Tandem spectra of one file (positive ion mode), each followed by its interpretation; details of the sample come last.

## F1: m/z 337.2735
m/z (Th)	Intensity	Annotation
55.054	33	C4H7+
67.054	70	C5H7+
69.070	53	C5H9+
81.070	100	C6H9+
83.085	33	C6H11+
93.070	35	C7H9+
95.085	88	C7H11+
109.101	44	C8H13+
121.101	25	C9H13+
337.274	37	C21H37O3+ precursor
Call: Composition C21H37O3+; not identified further. Estimated probability 1.00. tR 15.2 min.

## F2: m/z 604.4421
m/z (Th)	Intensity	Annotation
71.085	15	C5H11+
85.101	20	C6H13+
89.059	100
121.065	18	C8H9O+
133.086	91
165.091	26	C10H13O2+
177.112	24
209.117	14	C12H17O3+
261.221	33	C18H29O+
305.247	54	C20H33O2+
Call: Level 3: related to the [M+NH4]+ ion of Nonoxynol-9, CCCCCCCCCc1ccc(OCCOCCOCCOCCOCCOCCOCCOCCOCCO)cc1, with -CH2O (-30.0106 Da). So [M+NH4]+ of C32H58O9. The link is tentative. tR 15.6 min.

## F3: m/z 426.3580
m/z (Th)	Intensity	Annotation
57.070	9	C4H9+
60.081	6	C3H10N+
71.086	18	C5H11+
81.070	6	C6H9+
85.028	51	C4H5O2+
86.032	10
121.101	19	C9H13+
139.112	46	C9H15O+
185.117	80	C10H17O3+
203.128	100	C10H19O4+
Call: Best ion formula, uncertain: C25H48NO4+. Likely class: Fatty Acyls. Estimated probability 0.79. tR 15.4 min.

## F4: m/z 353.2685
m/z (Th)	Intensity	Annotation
57.070	15	C4H9+
71.085	22	C5H11+
81.070	8	C6H9+
85.101	14	C6H13+
89.059	35
93.070	12	C7H9+
99.044	9	C5H7O2+
121.064	100	C8H9O+
165.091	33	C10H13O2+
241.098	11
Call: Ion C21H37O4+, likely [M+H]+ of C21H36O4; structure open. Estimated probability 0.96. tR 15.6 min.
Chance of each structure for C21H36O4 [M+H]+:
- 2-[2-[2-(4-nonylphenoxy)ethoxy]ethoxy]ethanol, CCCCCCCCCc1ccc(OCCOCCOCCO)cc1, p=0.19
- CCCCCCC(C)(C)c1ccc(OCCOCCOCCO)cc1, p=0.07
- something else, p=0.74

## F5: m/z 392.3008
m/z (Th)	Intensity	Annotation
57.070	3
71.085	3
99.044	3
136.052	12	C8H8O2+•
143.106	81	C8H15O2+
149.023	28
150.026	11
171.138	100	C10H19O2+
171.162	2
Call: Ion C20H42NO6+, likely [M+NH4]+ of C20H38O6; structure open. Likely class: Fatty Acyls. Estimated probability 0.97. tR 15.5 min.
Chance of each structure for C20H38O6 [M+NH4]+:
- 2-[2-(2-hexanoyloxyethoxy)ethoxy]ethyl octanoate, CCCCCCCC(=O)OCCOCCOCCOC(=O)CCCCC, p=0.27
- 2-[2-(2-hexanoyloxyethoxy)ethoxy]ethyl 2-ethylhexanoate, CCCCCC(=O)OCCOCCOCCOC(=O)C(CC)CCCC, p=0.14
- CCCCC(CC)C(=O)OCCOCCOCCOC(=O)C(CC)CC (in silico), p=0.03
- something else, p=0.56

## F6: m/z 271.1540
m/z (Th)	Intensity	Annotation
57.070	9	C4H9+
69.070	7	C5H9+
81.070	7	C6H9+
89.059	32	C4H9O2+
91.054	7	C7H7+
93.070	28	C7H9+
95.085	9	C7H11+
109.101	12	C8H13+
121.064	100	C8H9O+
165.090	11	C10H13O2+
Call: Composition C14H23O5+; not identified further. Likely class: Phenol ethers. Estimated probability 1.00. tR 15.4 min.

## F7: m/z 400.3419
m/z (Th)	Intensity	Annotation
60.080	11	C3H10N+
85.028	100	C4H5O2+
144.101	3
239.236	3
341.268	6	C20H37O4+ (loss of C3H9N)
400.341	31	C23H46NO4+ precursor
Call: Composition C23H46NO4+; not identified further. Likely class: Fatty Acyls. Estimated probability 1.00. tR 15.2 min.

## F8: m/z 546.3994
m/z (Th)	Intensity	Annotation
89.060	90
121.065	28	C8H9O+
133.086	100
165.091	37	C10H13O2+
177.112	26
184.073	26	C9H12O4+•
209.117	21	C12H17O3+
247.205	31	C17H27O+
291.231	61	C19H31O2+
403.232	26	C20H35O8+
Call: Composition C29H56NO8+; not identified further. Likely class: Benzene and substituted derivatives. Estimated probability 1.00. tR 15.3 min.

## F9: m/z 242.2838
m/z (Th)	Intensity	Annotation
57.070	100	C4H9+
58.073	34
71.085	48	C5H11+
72.089	17
81.070	17
85.101	22	C6H13+
86.104	15
102.091	22
123.117	9
131.085	7
Call: Composition C16H36N+; not identified further. Likely class: Organonitrogen compounds. Estimated probability 0.99. tR 15.3 min.

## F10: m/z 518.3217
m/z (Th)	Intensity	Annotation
86.096	20	C5H12N+
87.100	5
104.107	4
146.981	100	C2H5NaO4P+
147.985	9
164.992	3
313.273	14	C19H37O3+
314.277	47
459.248	8	C21H41NaO7P+ (loss of C3H9N)
460.251	59
Call: Composition C24H50NNaO7P+; not identified further. Likely class: Glycerophospholipids. Possibly formed in the source. Estimated probability 1.00. tR 15.6 min.

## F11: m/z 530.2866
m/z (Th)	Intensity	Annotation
89.059	35	C4H9O2+
103.039	100	C4H7O3+
119.085	17	C9H11+
121.064	11	C8H9O+
133.085	18	C6H13O3+
157.049	16	C7H9O4+
203.179	22	C15H23+
269.226	12	C20H29+
292.235	11
389.268	50	C24H37O4+
Call: Composition C26H45NO8P+; not identified further. Likely class: Glycerophospholipids. Estimated probability 0.98. tR 15.2 min.

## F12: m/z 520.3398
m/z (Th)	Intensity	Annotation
86.096	7	C5H12N+
104.107	87	C5H14NO+
105.110	27
106.112	5
184.074	100	C5H15NO4P+
185.077	40
186.078	28
504.336	9
Call: LPC 18:2, C26H50NO7P, [M+H]+; lysophosphatidylcholine by its class-specific fragments. tR 15.1 min.

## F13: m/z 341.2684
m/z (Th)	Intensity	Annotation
55.018	10	C3H3O+
69.070	18	C5H9+
73.047	92
81.069	15	C6H9+
83.085	16	C6H11+
91.057	61
95.085	11	C7H11+
97.101	15	C7H13+
99.044	100	C5H7O2+
109.101	11	C8H13+
Call: Ion C20H37O4+, likely [M+H]+ of C20H36O4; structure open. Estimated probability 0.91. tR 15.7 min.

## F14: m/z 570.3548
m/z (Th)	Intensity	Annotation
86.096	7	C5H12N+
104.107	72	C5H14NO+
146.982	2
184.073	100	C5H15NO4P+
552.345	5	C30H51NO6P+ (loss of H2O)
570.355	11	C30H53NO7P+ precursor
Call: [M+H]+ of LPC 22:5, C30H52NO7P. Estimated probability 0.91. tR 15.2 min.

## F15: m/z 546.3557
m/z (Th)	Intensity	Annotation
89.060	14
121.065	4	C8H9O+
133.086	14
165.091	6	C10H13O2+
177.112	4
184.073	100	C5H15NO4P+
209.117	3
247.205	5	C17H27O+
291.232	9	C19H31O2+
403.232	4
Call: lysophosphatidylcholine; LPC 20:3; C28H52NO7P; [M+H]+. tR 15.3 min.

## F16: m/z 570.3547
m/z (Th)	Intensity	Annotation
86.096	7	C5H12N+
89.060	5
104.107	80	C5H14NO+
133.086	5
184.073	100	C5H15NO4P+
511.270	4
552.346	4
570.355	12	C30H53NO7P+ precursor
Call: LPC 22:5, C30H52NO7P, [M+H]+; lysophosphatidylcholine by its class-specific fragments. The chain is known only by its carbons and double bonds. tR 15.6 min.

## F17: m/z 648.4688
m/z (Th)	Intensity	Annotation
85.101	26	C6H13+
87.044	18	C4H7O2+
89.059	100
121.064	17	C8H9O+
133.085	100
165.091	23	C10H13O2+
177.112	21
184.073	36
261.221	29	C18H29O+
305.247	54	C20H33O2+
Call: Level 3: related to the [M+NH4]+ ion of Nonoxynol-9, CCCCCCCCCc1ccc(OCCOCCOCCOCCOCCOCCOCCOCCOCCO)cc1, with +CH2 (+14.0157 Da). Formula C34H62O10, [M+NH4]+. Suggests one more CH2 (methylated form or homolog). The formula is firmer than the structure. tR 15.6 min.

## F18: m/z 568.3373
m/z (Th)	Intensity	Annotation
86.096	11	C5H12N+
104.106	100	C5H14NO+
146.981	15	C2H5NaO4P+
184.072	3
363.288	3
509.263	55	C25H43NaO7P+ (loss of C3H9N)
568.336	9	C28H52NNaO7P+ precursor
Call: Ion C28H52NNaO7P+, likely [M+Na]+ of C28H52NO7P; structure open. Likely class: Glycerophospholipids. Estimated probability 0.94. tR 15.6 min.

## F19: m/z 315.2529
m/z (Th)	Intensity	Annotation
55.018	11	C3H3O+
89.059	34
91.054	14	C7H7+
93.069	19	C7H9+
121.064	100	C8H9O+
121.101	12	C9H13+
133.085	11
139.111	19	C9H15O+
165.090	13	C10H13O2+
203.127	8	C10H19O4+
Call: Ion C18H35O4+, likely [M+H]+ of C18H34O4; structure open. Estimated probability 0.99. tR 15.4 min.

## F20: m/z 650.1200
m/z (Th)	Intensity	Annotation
83.085	32	C6H11+
93.070	48	C7H9+
98.096	26	C6H12N+
110.096	47	C7H12N+
111.080	75	C7H11O+
126.091	39	C7H12NO+
128.107	100	C7H14NO+
146.117	23	C7H16NO2+
154.086	85	C8H12NO2+
172.096	76	C8H14NO3+
Call: Precursor ion composition C24H28NO20+; no structure assigned. tR 15.4 min.

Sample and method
Species: Homo sapiens
Acquired on: Orbitrap Eclipse
Sample: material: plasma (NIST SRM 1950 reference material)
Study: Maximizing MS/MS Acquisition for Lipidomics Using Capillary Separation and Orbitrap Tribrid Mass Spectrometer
Tags: lipidomics, nanoLC, tribrid instrument
